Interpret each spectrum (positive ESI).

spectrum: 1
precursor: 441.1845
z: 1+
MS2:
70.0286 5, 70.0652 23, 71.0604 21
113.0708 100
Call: Putatively Sertindole (C24H26ClFN4O, [M+H]+): O=C1NCCN1CCN1CCC(c2cn(-c3ccc(F)cc3)c3ccc(Cl)cc23)CC1. Belongs to Organoheterocyclic compounds / Pyrroles. tR 7.5 min.
Assigned peaks: 70.0286 C3H4NO+; 70.0652 C4H8N+; 71.0604 C3H7N2+; 113.0708 C5H9N2O+ (piece *CCN1CCNC1=O)

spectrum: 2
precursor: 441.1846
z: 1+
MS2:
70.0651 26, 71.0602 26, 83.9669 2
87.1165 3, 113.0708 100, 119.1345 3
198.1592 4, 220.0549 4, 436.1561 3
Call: Sertindole, O=C1NCCN1CCN1CCC(c2cn(-c3ccc(F)cc3)c3ccc(Cl)cc23)CC1; C24H26ClFN4O, [M+H]+. No standard was run. Likely class: Pyrroles. tR 7.6 min.
Chance of each structure for C24H26ClFN4O [M+H]+: 95% Sertindole, O=C1NCCN1CCN1CCC(c2cn(-c3ccc(F)cc3)c3ccc(Cl)cc23)CC1; 5% other
Assigned peaks: 70.0651 C4H8N+; 71.0602 C3H7N2+; 113.0708 C5H9N2O+ (piece *CCN1CCNC1=O); 220.0549 C15H7FN+

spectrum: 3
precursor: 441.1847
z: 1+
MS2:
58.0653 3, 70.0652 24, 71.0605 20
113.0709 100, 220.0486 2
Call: Level 2: Sertindole | C24H26ClFN4O | [M+H]+ | c1c(Cl)ccc2c1c(C1CCN(CCN3CCNC3=O)CC1)cn2-c1ccc(F)cc1. Class: Pyrroles. tR 7.6 min.
Assigned peaks: 58.0653 C3H8N+; 70.0652 C4H8N+; 71.0605 C3H7N2+; 113.0709 C5H9N2O+ (piece *CCN1CCNC1=O)

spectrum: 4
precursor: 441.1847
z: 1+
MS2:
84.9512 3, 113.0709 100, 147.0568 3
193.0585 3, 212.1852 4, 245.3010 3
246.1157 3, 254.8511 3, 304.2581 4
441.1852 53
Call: Sertindole, O=C1NCCN1CCN1CCC(c2cn(-c3ccc(F)cc3)c3ccc(Cl)cc23)CC1; C24H26ClFN4O, [M+H]+. No standard was run. Likely class: Pyrroles. tR 7.6 min.
Chance of each structure for C24H26ClFN4O [M+H]+: 92% Sertindole, O=C1NCCN1CCN1CCC(c2cn(-c3ccc(F)cc3)c3ccc(Cl)cc23)CC1; 8% other
Assigned peaks: 113.0709 C5H9N2O+ (piece *CCN1CCNC1=O); 441.1852 C24H27ClFN4O+ (precursor)

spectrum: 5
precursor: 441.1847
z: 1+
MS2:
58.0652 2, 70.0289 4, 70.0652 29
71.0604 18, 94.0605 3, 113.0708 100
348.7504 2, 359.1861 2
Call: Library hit: Sertindole; C24H26ClFN4O; [M+H]+; c1(-n2cc(C3CCN(CCN4CCNC4=O)CC3)c3cc(Cl)ccc32)ccc(F)cc1. Belongs to Organoheterocyclic compounds > Pyrroles. tR 7.6 min.
Assigned peaks: 58.0652 C3H8N+; 70.0289 C3H4NO+; 70.0652 C4H8N+; 71.0604 C3H7N2+; 113.0708 C5H9N2O+ (piece *CCN1CCNC1=O)

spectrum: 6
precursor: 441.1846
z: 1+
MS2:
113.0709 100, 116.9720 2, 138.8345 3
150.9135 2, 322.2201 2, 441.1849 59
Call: Sertindole, O=C1NCCN1CCN1CCC(c2cn(-c3ccc(F)cc3)c3ccc(Cl)cc23)CC1; C24H26ClFN4O, [M+H]+. No standard was run. tR 7.6 min.
Chance of each structure for C24H26ClFN4O [M+H]+: 90% Sertindole, O=C1NCCN1CCN1CCC(c2cn(-c3ccc(F)cc3)c3ccc(Cl)cc23)CC1; 10% other
Assigned peaks: 113.0709 C5H9N2O+ (piece *CCN1CCNC1=O); 441.1849 C24H27ClFN4O+ (precursor)

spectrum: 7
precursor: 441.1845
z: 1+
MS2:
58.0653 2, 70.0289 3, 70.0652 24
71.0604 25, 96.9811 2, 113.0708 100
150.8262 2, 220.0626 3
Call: Putatively Sertindole (C24H26ClFN4O, [M+H]+): N1(CCN2CCNC2=O)CCC(c2cn(-c3ccc(F)cc3)c3ccc(Cl)cc23)CC1. Belongs to Organoheterocyclic compounds > Pyrroles. tR 7.6 min.
Assigned peaks: 58.0653 C3H8N+; 70.0289 C3H4NO+; 70.0652 C4H8N+; 71.0604 C3H7N2+; 113.0708 C5H9N2O+ (piece *CCN1CCNC1=O)

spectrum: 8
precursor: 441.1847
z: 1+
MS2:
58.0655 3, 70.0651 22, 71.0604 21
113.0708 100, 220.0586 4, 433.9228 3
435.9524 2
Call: Sertindole, O=C1NCCN1CCN1CCC(c2cn(-c3ccc(F)cc3)c3ccc(Cl)cc23)CC1; C24H26ClFN4O, [M+H]+. No standard was run. Likely class: Pyrroles. tR 7.7 min.
Chance of each structure for C24H26ClFN4O [M+H]+: 96% Sertindole, O=C1NCCN1CCN1CCC(c2cn(-c3ccc(F)cc3)c3ccc(Cl)cc23)CC1; 4% other
Assigned peaks: 70.0651 C4H8N+; 71.0604 C3H7N2+; 113.0708 C5H9N2O+ (piece *CCN1CCNC1=O)

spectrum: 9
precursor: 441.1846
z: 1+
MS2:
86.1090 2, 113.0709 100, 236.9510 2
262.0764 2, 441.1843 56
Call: Sertindole, O=C1NCCN1CCN1CCC(c2cn(-c3ccc(F)cc3)c3ccc(Cl)cc23)CC1; C24H26ClFN4O, [M+H]+. No standard was run. tR 7.7 min.
Chance of each structure for C24H26ClFN4O [M+H]+: 90% Sertindole, O=C1NCCN1CCN1CCC(c2cn(-c3ccc(F)cc3)c3ccc(Cl)cc23)CC1; 10% other
Assigned peaks: 113.0709 C5H9N2O+ (piece *CCN1CCNC1=O); 441.1843 C24H27ClFN4O+ (precursor)

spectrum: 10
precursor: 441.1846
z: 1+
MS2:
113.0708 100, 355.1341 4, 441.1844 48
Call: Sertindole, O=C1NCCN1CCN1CCC(c2cn(-c3ccc(F)cc3)c3ccc(Cl)cc23)CC1; C24H26ClFN4O, [M+H]+. No standard was run. tR 7.7 min.
Chance of each structure for C24H26ClFN4O [M+H]+: 90% Sertindole, O=C1NCCN1CCN1CCC(c2cn(-c3ccc(F)cc3)c3ccc(Cl)cc23)CC1; 10% other
Assigned peaks: 113.0708 C5H9N2O+ (piece *CCN1CCNC1=O); 441.1844 C24H27ClFN4O+ (precursor)

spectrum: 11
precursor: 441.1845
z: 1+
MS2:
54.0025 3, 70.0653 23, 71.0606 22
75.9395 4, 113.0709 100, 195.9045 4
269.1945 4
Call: Sertindole, O=C1NCCN1CCN1CCC(c2cn(-c3ccc(F)cc3)c3ccc(Cl)cc23)CC1; C24H26ClFN4O, [M+H]+. No standard was run. Likely class: Pyrroles. tR 7.7 min.
Chance of each structure for C24H26ClFN4O [M+H]+: 95% Sertindole, O=C1NCCN1CCN1CCC(c2cn(-c3ccc(F)cc3)c3ccc(Cl)cc23)CC1; 5% other
Assigned peaks: 70.0653 C4H8N+; 71.0606 C3H7N2+; 113.0709 C5H9N2O+ (piece *CCN1CCNC1=O)

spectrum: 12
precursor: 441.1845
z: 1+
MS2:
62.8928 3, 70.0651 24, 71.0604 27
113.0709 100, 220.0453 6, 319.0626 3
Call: Sertindole, O=C1NCCN1CCN1CCC(c2cn(-c3ccc(F)cc3)c3ccc(Cl)cc23)CC1; C24H26ClFN4O, [M+H]+. No standard was run. Likely class: Pyrroles. tR 7.7 min.
Chance of each structure for C24H26ClFN4O [M+H]+: 96% Sertindole, O=C1NCCN1CCN1CCC(c2cn(-c3ccc(F)cc3)c3ccc(Cl)cc23)CC1; 4% other
Assigned peaks: 70.0651 C4H8N+; 71.0604 C3H7N2+; 113.0709 C5H9N2O+ (piece *CCN1CCNC1=O)

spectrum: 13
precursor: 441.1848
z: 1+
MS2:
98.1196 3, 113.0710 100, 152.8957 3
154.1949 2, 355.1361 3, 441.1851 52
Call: Sertindole, O=C1NCCN1CCN1CCC(c2cn(-c3ccc(F)cc3)c3ccc(Cl)cc23)CC1; C24H26ClFN4O, [M+H]+. No standard was run. tR 7.8 min.
Chance of each structure for C24H26ClFN4O [M+H]+: 90% Sertindole, O=C1NCCN1CCN1CCC(c2cn(-c3ccc(F)cc3)c3ccc(Cl)cc23)CC1; 10% other
Assigned peaks: 113.0710 C5H9N2O+ (piece *CCN1CCNC1=O); 441.1851 C24H27ClFN4O+ (precursor)

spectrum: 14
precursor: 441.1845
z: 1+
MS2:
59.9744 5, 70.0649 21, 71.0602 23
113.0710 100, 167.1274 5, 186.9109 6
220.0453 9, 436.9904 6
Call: Sertindole, O=C1NCCN1CCN1CCC(c2cn(-c3ccc(F)cc3)c3ccc(Cl)cc23)CC1; C24H26ClFN4O, [M+H]+. No standard was run. Likely class: Pyrroles. tR 7.8 min.
Chance of each structure for C24H26ClFN4O [M+H]+: 94% Sertindole, O=C1NCCN1CCN1CCC(c2cn(-c3ccc(F)cc3)c3ccc(Cl)cc23)CC1; 6% other
Assigned peaks: 70.0649 C4H8N+; 71.0602 C3H7N2+; 113.0710 C5H9N2O+ (piece *CCN1CCNC1=O)

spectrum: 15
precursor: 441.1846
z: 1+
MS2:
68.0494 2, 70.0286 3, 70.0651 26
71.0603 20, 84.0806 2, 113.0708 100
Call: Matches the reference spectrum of Sertindole. Formula C24H26ClFN4O, ion [M+H]+, structure O=C1NCCN1CCN1CCC(c2cn(-c3ccc(F)cc3)c3ccc(Cl)cc23)CC1. (Pyrroles). tR 8.1 min.
Assigned peaks: 68.0494 C4H6N+; 70.0286 C3H4NO+; 70.0651 C4H8N+; 71.0603 C3H7N2+; 84.0806 C5H10N+ tetrahydropyridinium (piperidine type); 113.0708 C5H9N2O+ (piece *CCN1CCNC1=O)

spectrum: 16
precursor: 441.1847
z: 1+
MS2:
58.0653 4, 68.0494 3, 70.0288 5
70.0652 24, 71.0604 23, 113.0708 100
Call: Sertindole, C24H26ClFN4O, [M+H]+, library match (level 2). SMILES C1CC(c2cn(-c3ccc(F)cc3)c3ccc(Cl)cc23)CCN1CCN1CCNC1=O. Compound class: Organoheterocyclic compounds / Pyrroles. tR 8.2 min.
Assigned peaks: 58.0653 C3H8N+; 68.0494 C4H6N+; 70.0288 C3H4NO+; 70.0652 C4H8N+; 71.0604 C3H7N2+; 113.0708 C5H9N2O+ (piece *CCN1CCNC1=O)

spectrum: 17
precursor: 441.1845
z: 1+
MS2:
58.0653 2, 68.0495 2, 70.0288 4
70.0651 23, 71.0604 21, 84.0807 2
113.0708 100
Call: C24H26ClFN4O, seen as [M+H]+. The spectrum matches Sertindole, O=C1NCCN1CCN1CCC(c2cn(-c3ccc(F)cc3)c3ccc(Cl)cc23)CC1 (MSI level 2). Class: Organoheterocyclic compounds / Pyrroles. tR 8.2 min.
Assigned peaks: 58.0653 C3H8N+; 68.0495 C4H6N+; 70.0288 C3H4NO+; 70.0651 C4H8N+; 71.0604 C3H7N2+; 84.0807 C5H10N+ tetrahydropyridinium (piperidine type); 113.0708 C5H9N2O+ (piece *CCN1CCNC1=O)

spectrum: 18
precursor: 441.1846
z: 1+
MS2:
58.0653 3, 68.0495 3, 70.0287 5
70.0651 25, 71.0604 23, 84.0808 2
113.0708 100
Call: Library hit: Sertindole; C24H26ClFN4O; [M+H]+; O=C1NCCN1CCN1CCC(c2cn(-c3ccc(F)cc3)c3ccc(Cl)cc23)CC1. Class: Organoheterocyclic compounds > Pyrroles. tR 8.2 min.
Assigned peaks: 58.0653 C3H8N+; 68.0495 C4H6N+; 70.0287 C3H4NO+; 70.0651 C4H8N+; 71.0604 C3H7N2+; 84.0808 C5H10N+ tetrahydropyridinium (piperidine type); 113.0708 C5H9N2O+ (piece *CCN1CCNC1=O)

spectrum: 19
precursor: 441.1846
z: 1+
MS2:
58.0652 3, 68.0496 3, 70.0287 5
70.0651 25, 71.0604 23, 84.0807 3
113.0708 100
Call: Neutral formula C24H26ClFN4O ([M+H]+); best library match Sertindole, SMILES O=C1NCCN1CCN1CCC(c2cn(-c3ccc(F)cc3)c3ccc(Cl)cc23)CC1. Class: Pyrroles. tR 8.2 min.
Assigned peaks: 58.0652 C3H8N+; 68.0496 C4H6N+; 70.0287 C3H4NO+; 70.0651 C4H8N+; 71.0604 C3H7N2+; 84.0807 C5H10N+ tetrahydropyridinium (piperidine type); 113.0708 C5H9N2O+ (piece *CCN1CCNC1=O)

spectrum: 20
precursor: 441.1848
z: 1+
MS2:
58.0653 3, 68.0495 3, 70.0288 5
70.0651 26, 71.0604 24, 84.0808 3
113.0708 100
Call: Sertindole, C24H26ClFN4O, [M+H]+, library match (level 2). SMILES Fc1ccc(-n2cc(C3CCN(CCN4CCNC4=O)CC3)c3cc(Cl)ccc32)cc1. Compound class: Organoheterocyclic compounds > Pyrroles. tR 8.3 min.
Assigned peaks: 58.0653 C3H8N+; 68.0495 C4H6N+; 70.0288 C3H4NO+; 70.0651 C4H8N+; 71.0604 C3H7N2+; 84.0808 C5H10N+ tetrahydropyridinium (piperidine type); 113.0708 C5H9N2O+ (piece *CCN1CCNC1=O)

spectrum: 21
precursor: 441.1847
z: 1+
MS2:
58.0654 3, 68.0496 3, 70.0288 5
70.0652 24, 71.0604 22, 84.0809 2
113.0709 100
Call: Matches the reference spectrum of Sertindole. Formula C24H26ClFN4O, ion [M+H]+, structure Fc1ccc(-n2cc(C3CCN(CCN4CCNC4=O)CC3)c3cc(Cl)ccc32)cc1. Class: Organoheterocyclic compounds / Pyrroles. tR 8.3 min.
Assigned peaks: 58.0654 C3H8N+; 68.0496 C4H6N+; 70.0288 C3H4NO+; 70.0652 C4H8N+; 71.0604 C3H7N2+; 84.0809 C5H10N+ tetrahydropyridinium (piperidine type); 113.0709 C5H9N2O+ (piece *CCN1CCNC1=O)

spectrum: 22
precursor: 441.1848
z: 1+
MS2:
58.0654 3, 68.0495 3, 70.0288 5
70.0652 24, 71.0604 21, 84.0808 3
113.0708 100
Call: [M+H]+ of Sertindole (C24H26ClFN4O); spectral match. O=C1NCCN1CCN1CCC(c2cn(-c3ccc(F)cc3)c3ccc(Cl)cc23)CC1. Compound class: Pyrroles. tR 8.3 min.
Assigned peaks: 58.0654 C3H8N+; 68.0495 C4H6N+; 70.0288 C3H4NO+; 70.0652 C4H8N+; 71.0604 C3H7N2+; 84.0808 C5H10N+ tetrahydropyridinium (piperidine type); 113.0708 C5H9N2O+ (piece *CCN1CCNC1=O)

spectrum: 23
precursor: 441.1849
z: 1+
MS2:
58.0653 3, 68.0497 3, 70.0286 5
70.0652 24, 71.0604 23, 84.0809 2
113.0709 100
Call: Level 2: Sertindole | C24H26ClFN4O | [M+H]+ | O=C1NCCN1CCN1CCC(c2cn(-c3ccc(F)cc3)c3ccc(Cl)cc23)CC1. Compound class: Pyrroles. tR 8.4 min.
Assigned peaks: 58.0653 C3H8N+; 68.0497 C4H6N+; 70.0286 C3H4NO+; 70.0652 C4H8N+; 71.0604 C3H7N2+; 84.0809 C5H10N+ tetrahydropyridinium (piperidine type); 113.0709 C5H9N2O+ (piece *CCN1CCNC1=O)

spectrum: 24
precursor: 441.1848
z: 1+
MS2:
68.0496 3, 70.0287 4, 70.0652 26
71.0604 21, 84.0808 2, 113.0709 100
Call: Level 2: Sertindole | C24H26ClFN4O | [M+H]+ | O=C1NCCN1CCN1CCC(c2cn(-c3ccc(F)cc3)c3ccc(Cl)cc23)CC1. Compound class: Organoheterocyclic compounds / Pyrroles. tR 8.4 min.
Assigned peaks: 68.0496 C4H6N+; 70.0287 C3H4NO+; 70.0652 C4H8N+; 71.0604 C3H7N2+; 84.0808 C5H10N+ tetrahydropyridinium (piperidine type); 113.0709 C5H9N2O+ (piece *CCN1CCNC1=O)

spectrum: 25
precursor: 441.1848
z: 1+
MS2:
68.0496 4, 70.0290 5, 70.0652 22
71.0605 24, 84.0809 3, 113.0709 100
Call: [M+H]+ of Sertindole (C24H26ClFN4O); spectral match. c1cc(F)ccc1-n1cc(C2CCN(CCN3CCNC3=O)CC2)c2cc(Cl)ccc21. Compound class: Pyrroles. tR 8.4 min.
Assigned peaks: 68.0496 C4H6N+; 70.0290 C3H4NO+; 70.0652 C4H8N+; 71.0605 C3H7N2+; 84.0809 C5H10N+ tetrahydropyridinium (piperidine type); 113.0709 C5H9N2O+ (piece *CCN1CCNC1=O)

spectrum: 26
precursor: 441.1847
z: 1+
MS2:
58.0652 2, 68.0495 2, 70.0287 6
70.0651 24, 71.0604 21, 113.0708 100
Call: C24H26ClFN4O, seen as [M+H]+. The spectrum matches Sertindole, O=C1NCCN1CCN1CCC(c2cn(-c3ccc(F)cc3)c3ccc(Cl)cc23)CC1 (MSI level 2). (Pyrroles). tR 8.4 min.
Assigned peaks: 58.0652 C3H8N+; 68.0495 C4H6N+; 70.0287 C3H4NO+; 70.0651 C4H8N+; 71.0604 C3H7N2+; 113.0708 C5H9N2O+ (piece *CCN1CCNC1=O)

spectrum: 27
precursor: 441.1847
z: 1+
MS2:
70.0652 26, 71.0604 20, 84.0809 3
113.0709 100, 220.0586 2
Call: [M+H]+ of Sertindole (C24H26ClFN4O); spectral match. O=C1NCCN1CCN1CCC(c2cn(-c3ccc(F)cc3)c3ccc(Cl)cc23)CC1. (Pyrroles). tR 8.5 min.
Assigned peaks: 70.0652 C4H8N+; 71.0604 C3H7N2+; 84.0809 C5H10N+ tetrahydropyridinium (piperidine type); 113.0709 C5H9N2O+ (piece *CCN1CCNC1=O)

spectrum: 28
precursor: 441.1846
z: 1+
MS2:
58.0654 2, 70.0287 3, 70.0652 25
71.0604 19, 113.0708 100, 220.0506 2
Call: [M+H]+ of Sertindole (C24H26ClFN4O); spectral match. O=C1NCCN1CCN1CCC(c2cn(-c3ccc(F)cc3)c3ccc(Cl)cc23)CC1. Class: Pyrroles. tR 8.5 min.
Assigned peaks: 58.0654 C3H8N+; 70.0287 C3H4NO+; 70.0652 C4H8N+; 71.0604 C3H7N2+; 113.0708 C5H9N2O+ (piece *CCN1CCNC1=O)

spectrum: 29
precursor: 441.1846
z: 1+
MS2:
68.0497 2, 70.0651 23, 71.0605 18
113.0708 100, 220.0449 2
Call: Level 2: Sertindole | C24H26ClFN4O | [M+H]+ | O=C1NCCN1CCN1CCC(c2cn(-c3ccc(F)cc3)c3ccc(Cl)cc23)CC1. Class: Organoheterocyclic compounds / Pyrroles. tR 8.5 min.
Assigned peaks: 68.0497 C4H6N+; 70.0651 C4H8N+; 71.0605 C3H7N2+; 113.0708 C5H9N2O+ (piece *CCN1CCNC1=O)

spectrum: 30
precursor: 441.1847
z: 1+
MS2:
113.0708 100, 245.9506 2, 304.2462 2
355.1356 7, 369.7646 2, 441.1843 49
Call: Unassigned. tR 8.5 min.

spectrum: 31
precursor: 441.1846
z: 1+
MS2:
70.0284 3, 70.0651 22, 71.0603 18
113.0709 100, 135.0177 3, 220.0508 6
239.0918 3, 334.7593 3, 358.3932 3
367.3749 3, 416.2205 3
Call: Sertindole, O=C1NCCN1CCN1CCC(c2cn(-c3ccc(F)cc3)c3ccc(Cl)cc23)CC1; C24H26ClFN4O, [M+H]+. No standard was run. Likely class: Pyrroles. tR 8.5 min.
Chance of each structure for C24H26ClFN4O [M+H]+: 95% Sertindole, O=C1NCCN1CCN1CCC(c2cn(-c3ccc(F)cc3)c3ccc(Cl)cc23)CC1; 5% other
Assigned peaks: 70.0651 C4H8N+; 71.0603 C3H7N2+; 113.0709 C5H9N2O+ (piece *CCN1CCNC1=O)

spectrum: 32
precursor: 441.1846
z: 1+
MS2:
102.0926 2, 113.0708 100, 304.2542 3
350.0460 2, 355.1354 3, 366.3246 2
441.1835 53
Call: Sertindole, O=C1NCCN1CCN1CCC(c2cn(-c3ccc(F)cc3)c3ccc(Cl)cc23)CC1; C24H26ClFN4O, [M+H]+. No standard was run. Likely class: Pyrroles. tR 8.5 min.
Chance of each structure for C24H26ClFN4O [M+H]+: 92% Sertindole, O=C1NCCN1CCN1CCC(c2cn(-c3ccc(F)cc3)c3ccc(Cl)cc23)CC1; 8% other
Assigned peaks: 113.0708 C5H9N2O+ (piece *CCN1CCNC1=O); 441.1835 C24H27ClFN4O+ (precursor)

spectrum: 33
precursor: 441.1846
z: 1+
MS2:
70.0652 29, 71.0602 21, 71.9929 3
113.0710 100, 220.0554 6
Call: Sertindole, O=C1NCCN1CCN1CCC(c2cn(-c3ccc(F)cc3)c3ccc(Cl)cc23)CC1; C24H26ClFN4O, [M+H]+. No standard was run. Likely class: Pyrroles. tR 8.6 min.
Chance of each structure for C24H26ClFN4O [M+H]+: 96% Sertindole, O=C1NCCN1CCN1CCC(c2cn(-c3ccc(F)cc3)c3ccc(Cl)cc23)CC1; 4% other
Assigned peaks: 70.0652 C4H8N+; 71.0602 C3H7N2+; 113.0710 C5H9N2O+ (piece *CCN1CCNC1=O); 220.0554 C15H7FN+

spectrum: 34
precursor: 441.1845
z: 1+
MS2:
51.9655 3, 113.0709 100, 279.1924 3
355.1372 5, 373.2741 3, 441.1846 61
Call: Sertindole, O=C1NCCN1CCN1CCC(c2cn(-c3ccc(F)cc3)c3ccc(Cl)cc23)CC1; C24H26ClFN4O, [M+H]+. No standard was run. tR 8.6 min.
Chance of each structure for C24H26ClFN4O [M+H]+: 90% Sertindole, O=C1NCCN1CCN1CCC(c2cn(-c3ccc(F)cc3)c3ccc(Cl)cc23)CC1; 10% other
Assigned peaks: 113.0709 C5H9N2O+ (piece *CCN1CCNC1=O); 355.1372 C21H21ClFN2+ (piece *CCN1CCC(c2cn(-c3ccc(F)cc3)c3ccc(Cl)cc23)CC1); 441.1846 C24H27ClFN4O+ (precursor)

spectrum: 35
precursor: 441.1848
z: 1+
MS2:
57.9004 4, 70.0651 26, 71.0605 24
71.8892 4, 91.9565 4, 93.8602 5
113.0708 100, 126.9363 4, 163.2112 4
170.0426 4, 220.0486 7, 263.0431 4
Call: Sertindole, O=C1NCCN1CCN1CCC(c2cn(-c3ccc(F)cc3)c3ccc(Cl)cc23)CC1; C24H26ClFN4O, [M+H]+. No standard was run. Likely class: Pyrroles. tR 8.6 min.
Chance of each structure for C24H26ClFN4O [M+H]+: 93% Sertindole, O=C1NCCN1CCN1CCC(c2cn(-c3ccc(F)cc3)c3ccc(Cl)cc23)CC1; 7% other
Assigned peaks: 70.0651 C4H8N+; 71.0605 C3H7N2+; 113.0708 C5H9N2O+ (piece *CCN1CCNC1=O)

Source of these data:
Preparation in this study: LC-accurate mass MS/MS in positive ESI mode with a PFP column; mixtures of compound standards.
Run type: standard
Method: positive ESI, PFP column
Material: mixture of reference compounds (metabolites and exposome chemicals)
Dataset: 2022 CASMI Contest - Raw Data
